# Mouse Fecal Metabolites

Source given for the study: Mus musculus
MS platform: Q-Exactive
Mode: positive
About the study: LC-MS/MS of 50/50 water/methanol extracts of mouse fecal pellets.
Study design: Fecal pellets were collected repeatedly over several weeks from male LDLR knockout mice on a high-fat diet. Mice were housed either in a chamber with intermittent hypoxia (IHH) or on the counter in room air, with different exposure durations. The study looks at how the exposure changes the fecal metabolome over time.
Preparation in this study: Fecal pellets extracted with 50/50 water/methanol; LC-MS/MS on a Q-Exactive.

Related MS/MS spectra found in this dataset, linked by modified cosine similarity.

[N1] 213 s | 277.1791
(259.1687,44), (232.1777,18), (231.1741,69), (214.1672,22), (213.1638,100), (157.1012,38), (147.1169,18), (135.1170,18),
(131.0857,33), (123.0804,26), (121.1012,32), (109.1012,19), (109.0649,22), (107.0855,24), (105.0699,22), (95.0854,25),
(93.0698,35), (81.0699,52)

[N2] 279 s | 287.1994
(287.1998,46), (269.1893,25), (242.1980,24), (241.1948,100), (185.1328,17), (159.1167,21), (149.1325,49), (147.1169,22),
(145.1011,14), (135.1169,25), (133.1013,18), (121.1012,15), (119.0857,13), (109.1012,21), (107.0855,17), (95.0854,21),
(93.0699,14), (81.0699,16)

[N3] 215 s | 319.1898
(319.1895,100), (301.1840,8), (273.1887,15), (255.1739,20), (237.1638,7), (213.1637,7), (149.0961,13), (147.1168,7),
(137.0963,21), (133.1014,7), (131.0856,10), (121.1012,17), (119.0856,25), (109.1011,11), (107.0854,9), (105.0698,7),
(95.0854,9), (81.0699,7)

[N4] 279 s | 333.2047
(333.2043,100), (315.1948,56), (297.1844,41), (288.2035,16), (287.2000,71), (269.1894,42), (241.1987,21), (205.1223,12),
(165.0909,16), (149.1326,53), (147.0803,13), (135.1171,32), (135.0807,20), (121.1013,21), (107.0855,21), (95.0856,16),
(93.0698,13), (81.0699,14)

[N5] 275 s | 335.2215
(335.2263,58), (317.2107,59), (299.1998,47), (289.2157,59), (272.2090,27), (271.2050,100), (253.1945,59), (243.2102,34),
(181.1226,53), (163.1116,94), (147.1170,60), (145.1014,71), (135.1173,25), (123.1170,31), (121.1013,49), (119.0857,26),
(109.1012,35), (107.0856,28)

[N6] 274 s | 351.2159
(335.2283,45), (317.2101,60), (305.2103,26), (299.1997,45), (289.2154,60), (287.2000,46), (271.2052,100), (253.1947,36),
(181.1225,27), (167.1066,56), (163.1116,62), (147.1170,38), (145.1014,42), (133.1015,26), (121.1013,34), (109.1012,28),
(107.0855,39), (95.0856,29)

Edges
N5 = N4 +H2 (2.0168)
N6 = N5 +O (15.9945)
N5 = N3 +CH4 (16.0316)
N4 = N1 +C3H4O (56.0255)
N4 = N2 +CH2O2 (46.0052)

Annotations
N5: Level 3: C20H30O4 | [M+H]+ | C=CC1(C)CC(O)C2(CCC3C(C)(C(=O)O)CCCC3(C)C2=O)C1 or isomer
N4: Likely formula C20H28O4 ([M+H]+, ion C20H29O4+).
N6: Composition C20H31O5+; not identified further. This ion alone may not settle the call.
N3: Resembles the [M+H]+ spectrum of 7-ethenyl-1,4a,7-trimethyl-6-oxo-2,3,4,8,8a,9,10,10a-octahydrophenanthrene-1-carboxylic acid (C=CC1(C)CC2CCC3C(C)(C(=O)O)CCCC3(C)C2=CC1=O, m/z 317.2111); the precursor differs by +O -CH2. Ion C19H27O4+, neutral C19H26O4. The scaffold is a hypothesis.
N1: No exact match. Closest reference: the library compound, C=C1CCC2C(C)(C(=O)O)CCCC2(C)C1CCC(=CCO)CO ([M+H-H2O]+ 319.2268), shifted by -42.0470 (-C3H6). Ion formula C17H25O3+. Treat the relationship as a lead only.
N2: Composition C19H27O2+; not identified further.
